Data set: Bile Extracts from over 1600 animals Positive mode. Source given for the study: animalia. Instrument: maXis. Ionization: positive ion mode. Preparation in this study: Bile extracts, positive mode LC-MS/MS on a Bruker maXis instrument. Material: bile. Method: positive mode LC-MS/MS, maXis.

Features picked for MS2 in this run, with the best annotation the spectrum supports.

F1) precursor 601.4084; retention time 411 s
107.0856 88 C8H11+
109.0986 54
121.0988 43
133.0999 59 C10H13+
135.1141 71
147.1159 69 C11H15+
149.1319 100 C11H17+
159.0289 39 C6H7O5+
159.1163 49 C12H15+
161.1300 51
163.1478 52 C12H19+
173.1330 47 C13H17+
175.1482 90 C13H19+
177.1660 44
184.0702 50
187.1488 54 C14H19+
189.1642 74 C14H21+
201.1655 55
203.1811 65
215.1794 60 C16H23+
257.2249 51 C19H29+
407.3624 69
Result: Level 4: C36H56O7 | [M+H]+.

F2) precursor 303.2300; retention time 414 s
95.0863 33 C7H11+
105.0698 59 C8H9+
107.0849 45 C8H11+
117.0702 22 C9H9+
119.0841 26
121.1019 60 C9H13+
131.0854 42 C10H11+
133.1021 100 C10H13+
135.1143 23
141.0718 23
145.0993 34
147.1165 90 C11H15+
149.1320 22 C11H17+
159.1167 33 C12H15+
161.1304 44
163.1506 22
175.1482 35 C13H19+
189.1633 22 C14H21+
201.1208 25
201.1672 26
219.1432 34
303.2289 78 precursor
Result: Composition C20H31O2+; not identified further. Estimated probability 1.00.

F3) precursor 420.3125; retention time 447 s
95.0861 17 C7H11+
96.0809 1
97.1036 5
99.0819 1
108.0109 9 C2H6NO2S+
109.1016 15 C8H13+
110.1058 2
111.1146 5
123.1170 18 C9H15+
124.1241 1
126.0210 100 C2H8NO3S+
127.0255 4
128.0156 4 C5H6NOS+
137.1118 2
137.1308 6
151.1315 2
151.1466 3
179.1767 1
184.0761 1
221.2320 2
277.2936 2
338.3453 1
Result: Likely formula C22H45NO4S ([M+H]+, ion C22H46NO4S+). Estimated probability 0.94.

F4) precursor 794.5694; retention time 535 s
100.1123 3
146.9809 14
184.0725 100
185.0756 9
577.5217 3
599.4929 4
600.5094 2
611.4871 3
612.5063 2
649.5166 3
650.5223 3
723.4929 6 C41H72O8P+ (C4H9N lost)
724.4960 3
735.4858 4
760.5818 7
761.5796 3
762.5890 2
773.5101 3
774.5125 2
782.5667 18
783.5682 7
794.5697 10 precursor
Result: Ion formula probably C45H81NO8P+.

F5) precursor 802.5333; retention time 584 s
146.9809 71 C2H5NaO4P+
164.9948 4
184.0719 21
198.0876 2
239.2295 2
313.2706 13
314.2715 2
413.2621 17
414.2666 3
441.2326 3
487.2235 5 C25H37NaO6P+
597.4844 15
598.4864 7
599.4913 3
619.4669 100
620.4739 43 C35H68NNaO4P+
621.4735 10
743.4595 46 C41H69NaO8P+ (C3H9N lost)
744.3468 2
744.4649 18
745.4611 4
802.5331 37 precursor
Result: Likely formula C44H78NO8P ([M+Na]+, ion C44H78NNaO8P+). Class: Glycerophospholipids. Estimated probability 0.94.

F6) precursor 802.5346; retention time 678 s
131.0850 4
146.9805 65 C2H5NaO4P+
164.9918 5 C2H7NaO5P+
184.0725 27
189.0201 4
301.1402 19
302.1377 3
313.2754 9
413.2643 100
414.2664 27
487.2203 4
597.4794 14
598.4893 6 C33H70NNaO4P+
599.5024 4
619.4655 76
620.4668 34
621.4783 10
743.4596 35 C41H69NaO8P+ (C3H9N lost)
744.4657 18 C41H70NaO8P+•
745.4525 3
745.4774 3
802.5339 30 precursor
Result: Lipid PC 36:5 (C44H78NO8P, [M+Na]+); chains and positions are not fixed. Estimated probability 0.90.

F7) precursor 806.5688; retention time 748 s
146.9815 2
184.0727 100
185.0765 6
189.0157 1
301.1393 5 C11H26O7P+
302.1455 2
413.1564 1
413.2645 41 C19H42O7P+
414.2673 16
415.2733 3
806.5724 3 precursor
Result: PC 38:6, C46H80NO8P, [M+H]+; phosphatidylcholine by its class-specific fragments.
